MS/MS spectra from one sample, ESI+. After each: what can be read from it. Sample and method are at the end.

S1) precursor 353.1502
strong (>30%): 335.1395 [C20H19N2O3+ loss of H2O] 321.1237 [C19H17N2O3+ loss of CH4O] 353.1516 [C20H21N2O4+ (precursor)]
medium (5-30%): 279.1125 [C17H15N2O2+ loss of C3H6O2] 303.1130 [C19H15N2O2+ loss of CH6O2] 188.0712 [C11H10NO2+ loss of C9H11NO2] 203.0933 123.0806 [C8H11O+]
weak (<5%): 206.1176 [C12H16NO2+ loss of C8H5NO2] 107.0856
What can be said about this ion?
Ion formula C20H21N2O4+; adduct and structure open. (p = 0.99). RT = 423 s

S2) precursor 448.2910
strong (>30%): 91.0544 [C7H7+] 87.0443 [C4H7O2+]
medium (5-30%): 89.0599 [C4H9O2+] 133.0863 [C6H13O3+] 175.0972 [C8H15O4+] 373.2224 [C19H33O7+ loss of C3H9NO] 131.0705 [C6H11O3+] 101.0600 [C5H9O2+] 177.1125 [C8H17O4+] 195.1232 [C8H19O5+]
Annotation?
C22H42NO8+; most likely C22H38O8 as [M+NH4]+. No structure assigned. Likely class: Benzene and substituted derivatives. (p = 0.90). RT = 429 s.
Ranked candidates for C22H38O8 [M+NH4]+: 11% OCCOCCOCCOCCOCCOCCOCCCOCc1ccccc1 | 89% none of these

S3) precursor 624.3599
strong (>30%): 149.0601 [C9H9O2+]
medium (5-30%): 89.0598 [C4H9O2+] 133.0863 [C6H13O3+] 87.0445 [C4H7O2+] 105.0338 [C7H5O+] 140.0680
weak (<5%): 91.0543 [C7H7+] 193.0865 177.1122 209.9031
What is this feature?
C29H54NO13+; most likely C29H50O13 as [M+NH4]+. No structure assigned. (p = 0.98). RT = 430 s.
Ranked candidates for C29H50O13 [M+NH4]+: 21% O=C(OCCOCCOCCOCCOCCOCCOCCOCCOCCOCCOCCO)c1ccccc1 (in silico) | 79% none of these

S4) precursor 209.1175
strong (>30%): 163.1120 [C11H15O+ loss of CH2O2] 145.1014 [C11H13+ loss of CH2O2 + H2O] 131.0857 [C10H11+ loss of C2H6O3] 119.0857 [C9H11+ loss of C3H6O3] 91.0544 [C7H7+ loss of C5H10O3] 79.0545 [C6H7+ loss of C6H10O3] 117.0700 [C9H9+ loss of C3H8O3] 81.0338 [C5H5O+ loss of C7H12O2] 93.0700 [C7H9+ loss of C5H8O3] 135.1170 [C10H15+ loss of C2H2O3]
Annotation?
Ion formula C12H17O3+; adduct and structure open. (p = 1.00). RT = 430 s

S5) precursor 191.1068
strong (>30%): 131.0858 [C10H11+ loss of C2H4O2] 191.1068 [C12H15O2+ (precursor)] 173.0965 [C12H13O+ loss of H2O] 163.1121 [C11H15O+ loss of CO] 145.1015 [C11H13+ loss of CH2O2]
medium (5-30%): 135.1171 [C10H15+ loss of C2O2] 107.0493 [C7H7O+ loss of C5H8O] 81.0338 [C5H5O+ loss of C7H10O] 91.0544 [C7H7+ loss of C5H8O2] 147.0807 [C10H11O+ loss of C2H4O]
Annotation?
Ion formula C12H15O2+; adduct and structure open. (p = 1.00). RT = 430 s

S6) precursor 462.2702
strong (>30%): 91.0544 [C7H7+] 462.2762 87.0442 [C4H7O2+]
medium (5-30%): 89.0599 [C4H9O2+] 117.0547 [C5H9O3+] 131.0707 [C6H11O3+] 177.1123 [C8H17O4+] 133.0859 [C6H13O3+] 175.0969 [C8H15O4+] 149.0602 [C9H9O2+]
What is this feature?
C22H40NO9+; most likely C22H36O9 as [M+NH4]+. No structure assigned. (p = 0.95). RT = 436 s.
Ranked candidates for C22H36O9 [M+NH4]+: 19% O=C(CCOCCOCCOCCOCCOCCOCCO)OCc1ccccc1 | 18% O=C(O)CCOCCOCCOCCOCCOCCOCCOCc1ccccc1 | 15% COC(=O)COCCOCCOCCOCCOCCOCCOCc1ccccc1 | 48% none of these

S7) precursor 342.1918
strong (>30%): 126.0552 [C6H8NO2+] 108.0445 [C6H6NO+] 306.1698 [C17H24NO4+ loss of 2 H2O]
medium (5-30%): 93.0701 [C7H9+] 135.1170 [C10H15+] 107.0857 [C8H11+] 288.1598 [C17H22NO3+ loss of 3 H2O] 79.0545 [C6H7+] 97.0649 [C6H9O+] 138.0550 [C7H8NO2+]
Which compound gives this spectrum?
Best ion formula, uncertain: C17H28NO6+. (p = 0.63). RT = 436 s

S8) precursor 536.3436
strong (>30%): 91.0544 [C7H7+] 87.0443 [C4H7O2+] 89.0599 [C4H9O2+] 133.0862 [C6H13O3+]
medium (5-30%): 131.0706 [C6H11O3+] 175.0969 [C8H15O4+] 177.1126 [C8H17O4+] 101.0600 [C5H9O2+] 461.2756 [C23H41O9+ loss of C3H9NO]
weak (<5%): 536.3497 [C26H50NO10+ (precursor)]
What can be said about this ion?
C26H50NO10+; most likely C26H46O10 as [M+NH4]+. No structure assigned. Likely class: Benzene and substituted derivatives. (p = 0.95). RT = 437 s.
Ranked candidates for C26H46O10 [M+NH4]+: 21% OCCOCCOCCOCCOCCOCCOCCOCCOCCCOCc1ccccc1 | 5% OCCOCCOCCOCCOCCOCCOCCOCCOCCOCCc1ccccc1 | 3% COCCOCCOCCOCCOCCOCCOCCOCCOCCOCc1ccccc1 | 71% none of these

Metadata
Sample origin: Pseudo-nitzschia delicatissima
Instrument: Q-Exactive
Study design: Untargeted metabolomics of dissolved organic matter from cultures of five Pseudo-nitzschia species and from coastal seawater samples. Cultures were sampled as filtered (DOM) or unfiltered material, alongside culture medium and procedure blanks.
Sample metadata: extract: filtered (DOM); material: culture dissolved organic matter
Project: Pseudonitzschia Metabolomes
